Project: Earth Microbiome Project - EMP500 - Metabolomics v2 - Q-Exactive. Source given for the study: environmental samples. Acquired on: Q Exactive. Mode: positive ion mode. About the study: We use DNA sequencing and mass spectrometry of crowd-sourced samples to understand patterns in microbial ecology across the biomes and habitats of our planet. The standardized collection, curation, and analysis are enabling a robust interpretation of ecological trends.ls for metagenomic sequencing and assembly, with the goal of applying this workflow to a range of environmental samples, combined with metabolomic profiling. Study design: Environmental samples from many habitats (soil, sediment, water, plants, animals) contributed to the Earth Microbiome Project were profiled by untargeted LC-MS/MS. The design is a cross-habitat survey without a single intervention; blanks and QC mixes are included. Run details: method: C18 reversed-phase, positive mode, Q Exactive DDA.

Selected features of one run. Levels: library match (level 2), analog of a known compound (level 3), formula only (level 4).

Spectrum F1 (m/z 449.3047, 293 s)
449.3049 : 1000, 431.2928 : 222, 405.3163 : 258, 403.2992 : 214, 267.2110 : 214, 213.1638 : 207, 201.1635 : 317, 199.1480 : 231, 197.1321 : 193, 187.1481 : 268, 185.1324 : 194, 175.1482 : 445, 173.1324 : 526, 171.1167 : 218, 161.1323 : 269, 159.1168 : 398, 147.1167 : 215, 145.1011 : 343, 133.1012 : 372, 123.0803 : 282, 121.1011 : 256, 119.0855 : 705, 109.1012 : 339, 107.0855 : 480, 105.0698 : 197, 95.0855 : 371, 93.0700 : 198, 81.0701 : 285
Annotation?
Composition C30H41O3+; not identified further.
Fragment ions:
449.3049 C30H41O3+ precursor
405.3163 C29H41O+ (loss of CO2)
403.2992 C29H39O+ (loss of CH2O2)
267.2110 C20H27+
213.1638 C16H21+
201.1635 C15H21+
199.1480 C15H19+
197.1321 C15H17+
187.1481 C14H19+
185.1324 C14H17+
175.1482 C13H19+
171.1167 C13H15+
123.0803 C8H11O+
119.0855 C9H11+
109.1012 C8H13+
107.0855 C8H11+
105.0698 C8H9+
95.0855 C7H11+
93.0700 C7H9+
81.0701 C6H9+

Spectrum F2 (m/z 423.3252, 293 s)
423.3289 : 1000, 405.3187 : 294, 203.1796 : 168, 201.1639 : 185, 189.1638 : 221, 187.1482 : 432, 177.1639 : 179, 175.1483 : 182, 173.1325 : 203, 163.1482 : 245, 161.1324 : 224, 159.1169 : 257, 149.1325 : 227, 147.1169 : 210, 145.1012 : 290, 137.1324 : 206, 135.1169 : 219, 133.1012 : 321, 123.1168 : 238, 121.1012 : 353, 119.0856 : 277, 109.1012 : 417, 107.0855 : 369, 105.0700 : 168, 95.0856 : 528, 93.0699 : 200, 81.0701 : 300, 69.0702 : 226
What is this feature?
Not annotated.

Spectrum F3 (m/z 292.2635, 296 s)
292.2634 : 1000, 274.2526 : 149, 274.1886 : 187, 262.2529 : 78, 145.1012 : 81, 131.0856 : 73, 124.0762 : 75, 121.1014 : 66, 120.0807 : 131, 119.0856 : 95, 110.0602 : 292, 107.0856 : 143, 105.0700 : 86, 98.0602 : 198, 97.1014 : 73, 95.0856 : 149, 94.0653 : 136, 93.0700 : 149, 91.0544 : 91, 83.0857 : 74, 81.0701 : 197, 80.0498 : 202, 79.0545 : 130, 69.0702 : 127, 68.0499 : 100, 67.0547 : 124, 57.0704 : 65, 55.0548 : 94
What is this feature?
Tentative composition C19H34NO+.
Fragment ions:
292.2634 C19H34NO+ precursor
274.2526 C19H32N+ (loss of H2O)
262.2529 C18H32N+ (loss of CH2O)
124.0762 C7H10NO+
120.0807 C8H10N+
119.0856 C9H11+
110.0602 C6H8NO+
107.0856 C8H11+
105.0700 C8H9+
98.0602 C5H8NO+
97.1014 C7H13+
95.0856 C7H11+
94.0653 C6H8N+
93.0700 C7H9+
91.0544 C7H7+
83.0857 C6H11+
81.0701 C6H9+
80.0498 C5H6N+
79.0545 C6H7+
69.0702 C5H9+
68.0499 C4H6N+
67.0547 C5H7+
57.0704 C4H9+
55.0548 C4H7+

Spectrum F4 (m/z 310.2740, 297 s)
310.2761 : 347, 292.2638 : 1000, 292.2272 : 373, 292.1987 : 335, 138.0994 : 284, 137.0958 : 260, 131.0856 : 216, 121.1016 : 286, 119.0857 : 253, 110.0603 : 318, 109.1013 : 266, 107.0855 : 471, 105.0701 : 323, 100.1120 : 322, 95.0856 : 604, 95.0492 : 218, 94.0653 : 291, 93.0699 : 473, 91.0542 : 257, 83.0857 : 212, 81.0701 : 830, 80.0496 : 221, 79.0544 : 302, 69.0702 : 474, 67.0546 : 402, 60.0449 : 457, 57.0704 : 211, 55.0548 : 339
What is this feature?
Composition C19H36NO2+; not identified further.
Fragment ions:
310.2761 C19H36NO2+ precursor
292.2638 C19H34NO+ (loss of H2O)
137.0958 C9H13O+
119.0857 C9H11+
110.0603 C6H8NO+
109.1013 C8H13+
107.0855 C8H11+
105.0701 C8H9+
100.1120 C6H14N+
95.0856 C7H11+
95.0492 C6H7O+
94.0653 C6H8N+
93.0699 C7H9+
91.0542 C7H7+
83.0857 C6H11+
81.0701 C6H9+
80.0496 C5H6N+
79.0544 C6H7+
69.0702 C5H9+
67.0546 C5H7+
60.0449 C2H6NO+
57.0704 C4H9+
55.0548 C4H7+

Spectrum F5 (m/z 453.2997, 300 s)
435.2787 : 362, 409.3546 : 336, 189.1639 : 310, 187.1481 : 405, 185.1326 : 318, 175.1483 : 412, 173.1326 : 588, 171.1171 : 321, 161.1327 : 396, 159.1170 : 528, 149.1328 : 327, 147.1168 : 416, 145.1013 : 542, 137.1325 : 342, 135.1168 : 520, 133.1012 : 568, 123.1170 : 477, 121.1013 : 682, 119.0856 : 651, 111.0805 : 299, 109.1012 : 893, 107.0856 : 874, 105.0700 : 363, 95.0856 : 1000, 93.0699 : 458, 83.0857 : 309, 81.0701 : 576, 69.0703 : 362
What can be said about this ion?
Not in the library, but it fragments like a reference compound (CC1(C(=O)O)CCC2(C)CCC3(C)C(=C2C1)CC(=O)C1C2(C)CCC(=O)C(C)(C)C2CCC13C) offset by -16.0313 = -CH4. (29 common, 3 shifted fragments) That gives C29H40O4 ([M+H]+). The link is tentative.
Fragment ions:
189.1639 C14H21+
187.1481 C14H19+
175.1483 C13H19+
171.1171 C13H15+
119.0856 C9H11+
109.1012 C8H13+
107.0856 C8H11+
105.0700 C8H9+
95.0856 C7H11+
93.0699 C7H9+
81.0701 C6H9+
69.0703 C5H9+

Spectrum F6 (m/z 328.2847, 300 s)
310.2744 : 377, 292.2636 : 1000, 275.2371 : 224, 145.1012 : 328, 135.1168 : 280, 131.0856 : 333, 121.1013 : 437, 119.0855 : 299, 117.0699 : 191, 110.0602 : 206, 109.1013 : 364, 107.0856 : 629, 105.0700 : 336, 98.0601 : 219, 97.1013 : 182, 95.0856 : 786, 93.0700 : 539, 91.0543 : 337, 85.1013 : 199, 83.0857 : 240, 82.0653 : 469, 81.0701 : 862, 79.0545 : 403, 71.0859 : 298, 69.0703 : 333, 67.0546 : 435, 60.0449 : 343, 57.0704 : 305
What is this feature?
C19H38NO3+; most likely C19H37NO3 as [M+H]+. No structure assigned.
Fragment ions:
310.2744 C19H36NO2+ (loss of H2O)
292.2636 C19H34NO+ (loss of 2 H2O)
275.2371 C19H31O+ (loss of 2 H2O + NH3)
119.0855 C9H11+
117.0699 C9H9+
110.0602 C6H8NO+
109.1013 C8H13+
107.0856 C8H11+
105.0700 C8H9+
98.0601 C5H8NO+
97.1013 C7H13+
95.0856 C7H11+
93.0700 C7H9+
91.0543 C7H7+
85.1013 C6H13+
83.0857 C6H11+
82.0653 C5H8N+
81.0701 C6H9+
79.0545 C6H7+
71.0859 C5H11+
69.0703 C5H9+
67.0546 C5H7+
60.0449 C2H6NO+
57.0704 C4H9+

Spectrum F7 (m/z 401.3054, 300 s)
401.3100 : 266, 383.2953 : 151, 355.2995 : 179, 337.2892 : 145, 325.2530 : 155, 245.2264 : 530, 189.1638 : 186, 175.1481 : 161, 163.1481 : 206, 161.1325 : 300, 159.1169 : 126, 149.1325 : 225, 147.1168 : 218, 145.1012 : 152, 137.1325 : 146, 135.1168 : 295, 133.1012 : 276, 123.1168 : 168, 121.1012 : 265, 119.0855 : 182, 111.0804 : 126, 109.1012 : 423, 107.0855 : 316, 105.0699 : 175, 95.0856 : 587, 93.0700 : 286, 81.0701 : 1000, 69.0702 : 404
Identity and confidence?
Composition C26H41O3+; not identified further.
Fragment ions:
383.2953 C26H39O2+ (loss of H2O)
355.2995 C25H39O+ (loss of CH2O2)
337.2892 C25H37+ (loss of CH2O2 + H2O)
325.2530 C23H33O+ (loss of C3H8O2)
245.2264 C18H29+
189.1638 C14H21+
175.1481 C13H19+
163.1481 C12H19+
137.1325 C10H17+
119.0855 C9H11+
111.0804 C7H11O+
109.1012 C8H13+
107.0855 C8H11+
105.0699 C8H9+
95.0856 C7H11+
93.0700 C7H9+
81.0701 C6H9+
69.0702 C5H9+

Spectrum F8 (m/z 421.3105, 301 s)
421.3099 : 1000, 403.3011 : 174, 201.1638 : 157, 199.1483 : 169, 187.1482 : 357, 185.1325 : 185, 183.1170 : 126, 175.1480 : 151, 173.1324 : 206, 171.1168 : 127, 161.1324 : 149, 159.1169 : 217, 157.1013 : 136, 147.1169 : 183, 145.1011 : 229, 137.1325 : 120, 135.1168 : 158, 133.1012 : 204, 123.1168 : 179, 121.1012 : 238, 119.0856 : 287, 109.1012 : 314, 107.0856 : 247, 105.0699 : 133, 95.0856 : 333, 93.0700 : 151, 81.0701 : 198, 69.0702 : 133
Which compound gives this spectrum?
Composition C29H41O2+; not identified further.
Fragment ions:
421.3099 C29H41O2+ precursor
201.1638 C15H21+
199.1483 C15H19+
187.1482 C14H19+
185.1325 C14H17+
183.1170 C14H15+
175.1480 C13H19+
171.1168 C13H15+
157.1013 C12H13+
137.1325 C10H17+
119.0856 C9H11+
109.1012 C8H13+
107.0856 C8H11+
105.0699 C8H9+
95.0856 C7H11+
93.0700 C7H9+
81.0701 C6H9+
69.0702 C5H9+

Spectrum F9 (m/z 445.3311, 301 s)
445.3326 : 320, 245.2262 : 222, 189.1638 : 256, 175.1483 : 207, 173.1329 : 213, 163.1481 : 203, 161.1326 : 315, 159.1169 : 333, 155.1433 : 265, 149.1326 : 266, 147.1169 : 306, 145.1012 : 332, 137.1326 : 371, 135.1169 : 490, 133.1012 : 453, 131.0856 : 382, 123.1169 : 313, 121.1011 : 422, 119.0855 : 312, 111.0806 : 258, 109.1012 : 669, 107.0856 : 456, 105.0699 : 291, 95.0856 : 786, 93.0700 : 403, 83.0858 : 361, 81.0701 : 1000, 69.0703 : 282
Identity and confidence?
Level 3: related to the [M+H-H2O]+ ion of Deoxycholic acid, CC(CCC(=O)O)C1CCC2C3CCC4CC(O)CCC4(C)C3CC(O)C12C, with +C4H6O (+70.0419 Da). 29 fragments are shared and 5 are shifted. That gives C28H45O4+. The scaffold is a hypothesis.
Fragment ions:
445.3326 C28H45O4+ precursor
189.1638 C14H21+
175.1483 C13H19+
163.1481 C12H19+
119.0855 C9H11+
109.1012 C8H13+
107.0856 C8H11+
105.0699 C8H9+
95.0856 C7H11+
93.0700 C7H9+
83.0858 C6H11+
81.0701 C6H9+
69.0703 C5H9+

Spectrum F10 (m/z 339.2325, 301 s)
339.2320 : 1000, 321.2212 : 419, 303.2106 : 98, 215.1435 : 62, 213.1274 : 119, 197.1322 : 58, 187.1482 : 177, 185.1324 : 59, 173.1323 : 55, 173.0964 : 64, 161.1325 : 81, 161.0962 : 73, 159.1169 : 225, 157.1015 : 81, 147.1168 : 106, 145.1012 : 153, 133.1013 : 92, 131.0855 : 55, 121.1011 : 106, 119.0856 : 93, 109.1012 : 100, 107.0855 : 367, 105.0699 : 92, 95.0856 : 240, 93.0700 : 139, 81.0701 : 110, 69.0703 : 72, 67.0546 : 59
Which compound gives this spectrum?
Tentative composition C23H31O2+.
Fragment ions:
339.2320 C23H31O2+ precursor
321.2212 C23H29O+ (loss of H2O)
303.2106 C23H27+ (loss of 2 H2O)
215.1435 C15H19O+
213.1274 C15H17O+
197.1322 C15H17+
187.1482 C14H19+
185.1324 C14H17+
173.0964 C12H13O+
161.0962 C11H13O+
157.1015 C12H13+
119.0856 C9H11+
109.1012 C8H13+
107.0855 C8H11+
105.0699 C8H9+
95.0856 C7H11+
93.0700 C7H9+
81.0701 C6H9+
69.0703 C5H9+
67.0546 C5H7+
Possible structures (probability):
8% Rostafuroxin, CC12CCC(O)CC1CCC1C2CCC2(C)C(O)(c3ccoc3)CCC12O as [M+H-2H2O]+
5% Digitoxigenin, CC12CCC(O)CC1CCC1C2CCC2(C)C(C3=CC(=O)OC3)CCC12O as [M+H-2H2O]+
4% beta-Anhydroepidigitoxigenin, CC12CCC3C(CCC4CC(O)CCC43C)C1=CCC2C1=CC(=O)OC1 as [M+H-H2O]+
83% something else

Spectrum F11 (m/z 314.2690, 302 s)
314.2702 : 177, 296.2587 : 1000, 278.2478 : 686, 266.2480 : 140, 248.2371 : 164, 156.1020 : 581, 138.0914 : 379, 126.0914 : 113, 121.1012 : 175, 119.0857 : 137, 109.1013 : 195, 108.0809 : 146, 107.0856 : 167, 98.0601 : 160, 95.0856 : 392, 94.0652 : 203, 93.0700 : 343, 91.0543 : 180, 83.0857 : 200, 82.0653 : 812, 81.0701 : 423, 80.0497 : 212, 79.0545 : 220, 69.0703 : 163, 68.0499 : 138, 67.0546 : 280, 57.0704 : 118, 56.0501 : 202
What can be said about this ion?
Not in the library, but it fragments like SPB 17:1;O2 offset by +27.9949 = +CO. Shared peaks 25, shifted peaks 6. Likely C18H35NO3, observed as [M+H]+. The link is tentative.
Fragment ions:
314.2702 C18H36NO3+ precursor
296.2587 C18H34NO2+ (loss of H2O)
278.2478 C18H32NO+ (loss of 2 H2O)
266.2480 C17H32NO+ (loss of CH4O2)
248.2371 C17H30N+ (loss of CH6O3)
138.0914 C8H12NO+
109.1013 C8H13+
107.0856 C8H11+
98.0601 C5H8NO+
95.0856 C7H11+
93.0700 C7H9+
91.0543 C7H7+
83.0857 C6H11+
82.0653 C5H8N+
81.0701 C6H9+
79.0545 C6H7+
69.0703 C5H9+
68.0499 C4H6N+
67.0546 C5H7+
57.0704 C4H9+
56.0501 C3H6N+

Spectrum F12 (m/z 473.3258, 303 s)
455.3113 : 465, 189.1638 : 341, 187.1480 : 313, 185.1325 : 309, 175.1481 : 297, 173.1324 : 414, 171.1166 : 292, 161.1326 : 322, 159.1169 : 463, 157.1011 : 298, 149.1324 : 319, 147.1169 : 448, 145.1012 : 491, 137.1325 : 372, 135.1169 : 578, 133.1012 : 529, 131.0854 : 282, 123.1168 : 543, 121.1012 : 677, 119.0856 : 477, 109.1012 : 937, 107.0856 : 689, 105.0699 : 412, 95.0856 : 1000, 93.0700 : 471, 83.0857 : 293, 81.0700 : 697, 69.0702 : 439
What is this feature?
Not annotated.

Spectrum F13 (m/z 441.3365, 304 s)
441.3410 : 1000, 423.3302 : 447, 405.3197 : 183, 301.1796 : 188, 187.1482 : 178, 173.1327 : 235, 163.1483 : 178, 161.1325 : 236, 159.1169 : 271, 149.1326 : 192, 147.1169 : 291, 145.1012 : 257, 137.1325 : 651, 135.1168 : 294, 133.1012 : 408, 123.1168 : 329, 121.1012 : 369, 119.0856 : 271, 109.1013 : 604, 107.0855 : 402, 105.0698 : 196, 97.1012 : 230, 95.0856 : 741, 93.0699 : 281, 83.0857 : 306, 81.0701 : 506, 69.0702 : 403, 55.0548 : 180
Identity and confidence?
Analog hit: enoxolone | CC1(C(=O)O)CCC2(C)CCC3(C)C(=CC(=O)C4C5(C)CCC(O)C(C)(C)C5CCC43C)C2C1 | [M+H-H2O]+ | delta -12.0000 | -C. 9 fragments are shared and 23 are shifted. Ion formula C29H45O3+. The formula is firmer than the structure.
Fragment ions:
441.3410 C29H45O3+ precursor
187.1482 C14H19+
163.1483 C12H19+
137.1325 C10H17+
119.0856 C9H11+
109.1013 C8H13+
107.0855 C8H11+
105.0698 C8H9+
97.1012 C7H13+
95.0856 C7H11+
93.0699 C7H9+
83.0857 C6H11+
81.0701 C6H9+
69.0702 C5H9+
55.0548 C4H7+

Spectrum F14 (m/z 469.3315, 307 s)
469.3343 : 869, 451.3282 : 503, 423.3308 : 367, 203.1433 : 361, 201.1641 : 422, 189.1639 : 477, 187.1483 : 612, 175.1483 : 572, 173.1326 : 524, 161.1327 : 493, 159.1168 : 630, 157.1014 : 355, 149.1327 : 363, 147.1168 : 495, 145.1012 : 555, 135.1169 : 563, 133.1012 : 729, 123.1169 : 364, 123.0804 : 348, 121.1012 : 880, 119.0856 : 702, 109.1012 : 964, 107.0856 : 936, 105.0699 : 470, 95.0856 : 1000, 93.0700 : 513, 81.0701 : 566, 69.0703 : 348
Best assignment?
Level 3: C30H44O4 | [M+H]+ | CC1(C(=O)O)CCC2(C)CCC3(C)C(=C2C1)CC(=O)C1C2(C)CCC(=O)C(C)(C)C2CCC13C or isomer.
Fragment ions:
469.3343 C30H45O4+ precursor
189.1639 C14H21+
187.1483 C14H19+
175.1483 C13H19+
157.1014 C12H13+
123.0804 C8H11O+
119.0856 C9H11+
109.1012 C8H13+
107.0856 C8H11+
105.0699 C8H9+
95.0856 C7H11+
93.0700 C7H9+
81.0701 C6H9+
69.0703 C5H9+

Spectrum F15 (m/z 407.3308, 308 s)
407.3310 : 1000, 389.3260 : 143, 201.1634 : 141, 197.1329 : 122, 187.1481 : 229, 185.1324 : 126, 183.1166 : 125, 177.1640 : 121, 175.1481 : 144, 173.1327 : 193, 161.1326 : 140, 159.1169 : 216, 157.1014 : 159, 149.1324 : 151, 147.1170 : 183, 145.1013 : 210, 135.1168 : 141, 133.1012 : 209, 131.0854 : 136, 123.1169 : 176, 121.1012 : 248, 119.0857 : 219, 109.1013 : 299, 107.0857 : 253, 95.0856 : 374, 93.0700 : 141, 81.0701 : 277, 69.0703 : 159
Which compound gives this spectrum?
Composition C29H43O+; not identified further.
Fragment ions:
407.3310 C29H43O+ precursor
201.1634 C15H21+
197.1329 C15H17+
187.1481 C14H19+
185.1324 C14H17+
183.1166 C14H15+
177.1640 C13H21+
175.1481 C13H19+
157.1014 C12H13+
119.0857 C9H11+
109.1013 C8H13+
107.0857 C8H11+
95.0856 C7H11+
93.0700 C7H9+
81.0701 C6H9+
69.0703 C5H9+

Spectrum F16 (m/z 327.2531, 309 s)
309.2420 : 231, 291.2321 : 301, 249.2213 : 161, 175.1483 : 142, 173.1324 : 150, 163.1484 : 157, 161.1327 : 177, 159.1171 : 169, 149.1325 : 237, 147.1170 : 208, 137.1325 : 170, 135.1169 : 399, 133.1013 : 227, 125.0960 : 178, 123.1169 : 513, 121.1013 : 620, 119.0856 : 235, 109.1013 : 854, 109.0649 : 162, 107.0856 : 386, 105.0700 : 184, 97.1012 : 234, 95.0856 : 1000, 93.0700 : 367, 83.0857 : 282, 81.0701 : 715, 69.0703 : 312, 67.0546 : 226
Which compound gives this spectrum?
C19H35O4+; most likely C19H34O4 as [M+H]+. No structure assigned.
Fragment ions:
309.2420 C19H33O3+ (loss of H2O)
291.2321 C19H31O2+ (loss of 2 H2O)
249.2213 C17H29O+ (loss of C2H6O3)
175.1483 C13H19+
163.1484 C12H19+
137.1325 C10H17+
125.0960 C8H13O+
119.0856 C9H11+
109.1013 C8H13+
109.0649 C7H9O+
107.0856 C8H11+
105.0700 C8H9+
97.1012 C7H13+
95.0856 C7H11+
93.0700 C7H9+
83.0857 C6H11+
81.0701 C6H9+
69.0703 C5H9+
67.0546 C5H7+

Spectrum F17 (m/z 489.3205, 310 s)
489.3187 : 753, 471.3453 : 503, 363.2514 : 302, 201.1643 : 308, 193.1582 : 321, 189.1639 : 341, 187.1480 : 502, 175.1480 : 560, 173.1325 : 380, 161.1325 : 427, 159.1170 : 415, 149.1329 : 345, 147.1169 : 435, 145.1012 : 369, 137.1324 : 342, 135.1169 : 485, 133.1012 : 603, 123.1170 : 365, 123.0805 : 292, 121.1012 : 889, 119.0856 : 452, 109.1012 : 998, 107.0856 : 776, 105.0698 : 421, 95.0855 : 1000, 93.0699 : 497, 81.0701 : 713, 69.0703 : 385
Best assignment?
Composition C29H45O6+; not identified further. This ion alone may not settle the call.
Fragment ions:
489.3187 C29H45O6+ precursor
201.1643 C15H21+
193.1582 C13H21O+
189.1639 C14H21+
187.1480 C14H19+
175.1480 C13H19+
137.1324 C10H17+
123.0805 C8H11O+
119.0856 C9H11+
109.1012 C8H13+
107.0856 C8H11+
105.0698 C8H9+
95.0855 C7H11+
93.0699 C7H9+
81.0701 C6H9+
69.0703 C5H9+

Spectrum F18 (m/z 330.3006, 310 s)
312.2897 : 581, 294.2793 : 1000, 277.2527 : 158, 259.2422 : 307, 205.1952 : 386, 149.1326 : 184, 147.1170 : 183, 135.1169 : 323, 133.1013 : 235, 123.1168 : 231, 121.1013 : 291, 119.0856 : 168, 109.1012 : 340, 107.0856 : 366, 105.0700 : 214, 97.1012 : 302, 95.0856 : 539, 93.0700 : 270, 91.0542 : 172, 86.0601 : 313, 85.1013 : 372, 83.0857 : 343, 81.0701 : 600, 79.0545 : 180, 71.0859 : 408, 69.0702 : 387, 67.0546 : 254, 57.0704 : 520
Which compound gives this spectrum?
C19H40NO3+; most likely C19H39NO3 as [M+H]+. No structure assigned.
Fragment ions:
312.2897 C19H38NO2+ (loss of H2O)
294.2793 C19H36NO+ (loss of 2 H2O)
277.2527 C19H33O+ (loss of 2 H2O + NH3)
259.2422 C19H31+ (loss of H9NO3)
119.0856 C9H11+
109.1012 C8H13+
107.0856 C8H11+
105.0700 C8H9+
97.1012 C7H13+
95.0856 C7H11+
93.0700 C7H9+
91.0542 C7H7+
86.0601 C4H8NO+
85.1013 C6H13+
83.0857 C6H11+
81.0701 C6H9+
79.0545 C6H7+
71.0859 C5H11+
69.0702 C5H9+
67.0546 C5H7+
57.0704 C4H9+

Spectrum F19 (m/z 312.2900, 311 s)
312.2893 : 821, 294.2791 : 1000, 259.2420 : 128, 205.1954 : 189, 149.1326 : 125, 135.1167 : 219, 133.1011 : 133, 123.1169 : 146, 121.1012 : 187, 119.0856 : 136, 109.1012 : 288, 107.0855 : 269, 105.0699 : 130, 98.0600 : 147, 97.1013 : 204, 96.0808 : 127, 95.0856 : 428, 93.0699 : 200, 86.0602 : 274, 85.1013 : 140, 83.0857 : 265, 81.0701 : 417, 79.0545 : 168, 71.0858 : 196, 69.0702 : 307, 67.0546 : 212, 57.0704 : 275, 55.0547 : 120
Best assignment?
Composition C19H38NO2+; not identified further. Possibly an in-source product of F18.
Fragment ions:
312.2893 C19H38NO2+ precursor
294.2791 C19H36NO+ (loss of H2O)
259.2420 C19H31+ (loss of 2 H2O + NH3)
119.0856 C9H11+
109.1012 C8H13+
107.0855 C8H11+
105.0699 C8H9+
98.0600 C5H8NO+
97.1013 C7H13+
96.0808 C6H10N+
95.0856 C7H11+
93.0699 C7H9+
86.0602 C4H8NO+
85.1013 C6H13+
83.0857 C6H11+
81.0701 C6H9+
79.0545 C6H7+
71.0858 C5H11+
69.0702 C5H9+
67.0546 C5H7+
57.0704 C4H9+
55.0547 C4H7+

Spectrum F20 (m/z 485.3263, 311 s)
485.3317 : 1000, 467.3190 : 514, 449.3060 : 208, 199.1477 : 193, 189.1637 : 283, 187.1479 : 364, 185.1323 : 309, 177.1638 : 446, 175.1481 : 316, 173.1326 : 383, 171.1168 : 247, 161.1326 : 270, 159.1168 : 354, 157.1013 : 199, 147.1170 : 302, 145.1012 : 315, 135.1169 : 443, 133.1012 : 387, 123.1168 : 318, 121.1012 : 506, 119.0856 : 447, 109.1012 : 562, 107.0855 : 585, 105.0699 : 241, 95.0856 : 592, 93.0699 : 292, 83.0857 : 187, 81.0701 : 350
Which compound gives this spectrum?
Level 3: related to the [M+H]+ ion of a known compound, CC1(C(=O)O)CCC2(C)CCC3(C)C(=C2C1)CC(=O)C1C2(C)CCC(=O)C(C)(C)C2CCC13C, with +O (+15.9949 Da). (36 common, 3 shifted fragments) Ion C30H45O5+, neutral C30H44O5. Most simply an extra oxygen (hydroxylated or oxidized form), position undetermined. The formula is firmer than the structure.
Fragment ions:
485.3317 C30H45O5+ precursor
199.1477 C15H19+
189.1637 C14H21+
187.1479 C14H19+
177.1638 C13H21+
175.1481 C13H19+
171.1168 C13H15+
157.1013 C12H13+
119.0856 C9H11+
109.1012 C8H13+
107.0855 C8H11+
105.0699 C8H9+
95.0856 C7H11+
93.0699 C7H9+
81.0701 C6H9+
